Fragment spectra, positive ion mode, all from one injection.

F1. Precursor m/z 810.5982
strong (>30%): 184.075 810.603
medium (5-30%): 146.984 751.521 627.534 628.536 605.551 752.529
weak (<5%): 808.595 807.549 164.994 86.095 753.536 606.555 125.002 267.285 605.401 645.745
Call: Ion formula C44H86NNaO8P+; adduct and structure open. Likely class: Glycerophospholipids. Confidence 0.95. It comes off at 12.1 min.
Peaks:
- 146.984: C4H4O4P+
- 184.075: C12H10NO+
- 751.521: C41H77NaO8P+
- 810.603: precursor

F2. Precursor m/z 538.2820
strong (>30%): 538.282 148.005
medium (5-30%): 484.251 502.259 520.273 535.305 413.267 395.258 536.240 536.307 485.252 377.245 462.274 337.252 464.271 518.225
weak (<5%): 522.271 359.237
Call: Tentative: Taurocholic acid (C26H45NO7S, [M+Na]+), CC(CCC(=O)NCCS(=O)(=O)O)C1CCC2C3C(O)CC4CC(O)CCC4(C)C3CC(O)C12C, or a close isomer. Ambiguous: (((3a,7a,14a)-3,7,14-trihydroxy-24-oxocholan-24-yl)amino)ethanesulfonic acid (CC(CCC(=O)NCCS(=O)(=O)O)C1CCC2(O)C3C(O)CC4CC(O)CCC4(C)C3CCC12C) fits too. It comes off at 4.6 min.

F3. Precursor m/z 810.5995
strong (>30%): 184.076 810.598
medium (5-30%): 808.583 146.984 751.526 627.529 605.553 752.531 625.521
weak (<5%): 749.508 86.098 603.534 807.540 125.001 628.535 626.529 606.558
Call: Ion formula C44H86NNaO8P+; adduct and structure open. Likely class: Glycerophospholipids. Confidence 0.95. It comes off at 11.3 min.
Peaks:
- 86.098: C5H12N+
- 146.984: C4H4O4P+
- 184.076: C12H10NO+
- 751.526: C41H77NaO8P+
- 810.598: precursor

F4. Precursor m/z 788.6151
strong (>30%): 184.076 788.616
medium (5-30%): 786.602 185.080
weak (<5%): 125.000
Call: Likely formula C44H86NO8P ([M+H]+, ion C44H87NO8P+). Likely class: Glycerophospholipids. Confidence 0.96. It comes off at 11.2 min.
Peaks:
- 184.076: C12H10NO+
- 788.616: precursor

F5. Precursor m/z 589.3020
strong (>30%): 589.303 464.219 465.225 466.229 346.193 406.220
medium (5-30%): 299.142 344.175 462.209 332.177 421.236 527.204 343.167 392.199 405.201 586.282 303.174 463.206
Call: Likely formula C33H40N4O6 ([M+H]+, ion C33H41N4O6+). Likely class: Tetrapyrroles and derivatives. Confidence 0.92. It comes off at 4.9 min.
Structure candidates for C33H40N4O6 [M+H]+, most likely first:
- 0.11 CC=C1C(=Cc2[nH]c(C=C3N=C(CC4NC(=O)C(CC)=C4C)C(C)=C3CCC(=O)O)c(CCC(=O)O)c2C)NC(=O)C1C (in silico)
- 0.89 not listed
Peaks:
- 299.142: C22H19O+
- 303.174: C22H23O+
- 332.177: C21H22N3O+
- 344.175: C22H22N3O+
- 405.201: C21H29N2O6+
- 462.209: C31H28NO3+
- 463.206: C30H27N2O3+
- 465.225: C28H33O6+
- 466.229: C26H32N3O5+
- 589.303: precursor

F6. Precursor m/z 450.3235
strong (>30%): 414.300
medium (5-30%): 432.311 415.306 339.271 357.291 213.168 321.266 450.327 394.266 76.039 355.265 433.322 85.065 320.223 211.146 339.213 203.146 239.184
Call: glycodeoxycholic acid, CC(CCC(=O)NCC(=O)O)C1CCC2C3CCC4CC(O)CCC4(C)C3CC(O)C12C or a close isomer (C26H43NO5, [M+H]+). Likely class: Steroids and steroid derivatives. Confidence 0.93. It comes off at 6.0 min.
Structure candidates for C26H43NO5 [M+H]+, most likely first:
- 0.46 glycodeoxycholic acid, CC(CCC(=O)NCC(=O)O)C1CCC2C3CCC4CC(O)CCC4(C)C3CC(O)C12C
- 0.07 Glycoursodeoxycholic acid, CC(CCC(=O)NCC(=O)O)C1CCC2C3C(O)CC4CC(O)CCC4(C)C3CCC12C
- 0.47 not listed
Peaks:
- 76.039: C2H6NO2+
- 85.065: C5H9O+
- 211.146: C16H19+
- 320.223: C19H30NO3+
- 339.213: C19H31O5+
- 339.271: C24H35O+
- 355.265: C24H35O2+
- 414.300: C26H40NO3+
- 432.311: C26H42NO4+

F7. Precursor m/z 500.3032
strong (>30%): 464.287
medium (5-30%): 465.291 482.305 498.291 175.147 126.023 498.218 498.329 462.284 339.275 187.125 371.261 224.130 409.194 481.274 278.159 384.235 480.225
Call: Ion formula C26H46NO6S+; adduct and structure open. Likely class: Steroids and steroid derivatives. Confidence 0.93. It comes off at 4.3 min.
Structure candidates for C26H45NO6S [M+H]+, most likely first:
- 0.11 Taurodeoxycholic acid, CC(CCC(=O)NCCS(=O)(=O)O)C1CCC2C3CCC4CC(O)CCC4(C)C3CC(O)C12C
- 0.05 Taurochenodeoxycholic acid, CC(CCC(=O)NCCS(=O)(=O)O)C1CCC2C3C(O)CC4CC(O)CCC4(C)C3CCC12C
- 0.05 CC(CCC(=O)NCCS(=O)(=O)O)C1CCC2C1C(C)CC1C2C(O)CC2CC(O)CCC21C
- 0.79 not listed
Peaks:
- 126.023: C2H8NO3S+
- 175.147: C13H19+
- 224.130: C9H22NO3S+
- 371.261: C21H39O3S+
- 462.284: C23H44NO6S+
- 464.287: C26H42NO4S+

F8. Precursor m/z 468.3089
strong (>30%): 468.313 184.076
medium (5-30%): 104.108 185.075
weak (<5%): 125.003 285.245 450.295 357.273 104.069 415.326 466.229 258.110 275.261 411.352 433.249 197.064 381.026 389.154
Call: [M+H]+ of C22H46NO7P. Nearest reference: LPC 14:0; the fit is partial. Compound class: lysophosphatidylcholine. It comes off at 6.7 min.
Peaks:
- 104.108: C5H14NO+
- 184.076: C12H10NO+
- 258.110: C8H21NO6P+
- 450.295: C22H45NO6P+
- 468.313: precursor

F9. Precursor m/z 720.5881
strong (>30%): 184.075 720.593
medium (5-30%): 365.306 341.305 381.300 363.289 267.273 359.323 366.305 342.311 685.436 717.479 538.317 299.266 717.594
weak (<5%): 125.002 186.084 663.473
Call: ether phosphatidylcholine; PC O-32:0; C40H82NO7P; [M+H]+. Only the total of carbons and double bonds is known. It comes off at 10.6 min.
Peaks:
- 341.305: C21H41O3+
- 363.289: C23H39O3+
- 365.306: C23H41O3+
- 381.300: C23H41O4+
- 720.593: precursor

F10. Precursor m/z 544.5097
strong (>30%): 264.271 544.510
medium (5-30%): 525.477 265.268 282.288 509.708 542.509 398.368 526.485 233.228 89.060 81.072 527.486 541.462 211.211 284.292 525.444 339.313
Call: Ion formula C36H66NO2+; adduct and structure open. Likely class: Sphingolipids. Confidence 0.92. It comes off at 13.3 min.
Peaks:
- 233.228: C17H29+
- 264.271: C18H34N+
- 284.292: C18H38NO+
- 527.486: C36H63O2+
- 544.510: precursor

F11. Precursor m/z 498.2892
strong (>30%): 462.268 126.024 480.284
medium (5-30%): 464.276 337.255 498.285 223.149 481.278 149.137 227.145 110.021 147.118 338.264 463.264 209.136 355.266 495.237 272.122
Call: Ion formula C26H44NO6S+; adduct and structure open. Likely class: Steroids and steroid derivatives. Confidence 0.99. It comes off at 4.7 min.
Peaks:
- 147.118: C11H15+
- 209.136: C13H21S+
- 227.145: C13H23OS+
- 462.268: C26H40NO4S+
- 498.285: precursor

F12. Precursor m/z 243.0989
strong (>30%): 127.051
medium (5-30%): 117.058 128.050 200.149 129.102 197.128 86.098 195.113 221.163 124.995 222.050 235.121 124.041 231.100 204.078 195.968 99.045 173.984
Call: Likely formula C10H14N2O5 ([M+H]+, ion C10H15N2O5+). Confidence 0.90. It comes off at 1.7 min.
Structure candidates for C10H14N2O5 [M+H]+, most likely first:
- 0.26 Thymidine, Cc1cn(C2CC(O)C(CO)O2)c(=O)[nH]c1=O
- 0.74 not listed
Peaks:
- 99.045: C5H7O2+
- 127.051: C5H7N2O2+
- 128.050: C9H6N+
- 129.102: C6H13N2O+

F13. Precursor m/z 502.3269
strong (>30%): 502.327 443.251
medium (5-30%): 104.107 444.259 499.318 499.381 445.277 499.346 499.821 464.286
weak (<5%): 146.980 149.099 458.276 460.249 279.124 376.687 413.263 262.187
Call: Ion formula C24H50NNaO6P+; adduct and structure open. Likely class: Glycerophospholipids. Confidence 0.96. It comes off at 7.9 min.
Peaks:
- 104.107: C5H14NO+
- 146.980: C2H5NaO4P+
- 443.251: C21H41NaO6P+
- 502.327: precursor

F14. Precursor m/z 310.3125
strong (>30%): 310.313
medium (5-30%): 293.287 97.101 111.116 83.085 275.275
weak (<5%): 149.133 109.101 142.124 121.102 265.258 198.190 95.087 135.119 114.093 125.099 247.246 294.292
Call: Ion formula C20H40NO+; adduct and structure open. Confidence 0.91. It comes off at 10.6 min.
Peaks:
- 83.085: C6H11+
- 97.101: C7H13+
- 109.101: C8H13+
- 111.116: C8H15+
- 121.102: C9H13+
- 142.124: C8H16NO+
- 149.133: C11H17+
- 275.275: C20H35+
- 293.287: C20H37O+
- 310.313: precursor

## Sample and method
Organism or sample type: Mus musculus
MS platform: maXis
Preparation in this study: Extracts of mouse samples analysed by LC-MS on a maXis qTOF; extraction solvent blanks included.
Model: MUP-uPA
Genotype: Cd8a knockout
Data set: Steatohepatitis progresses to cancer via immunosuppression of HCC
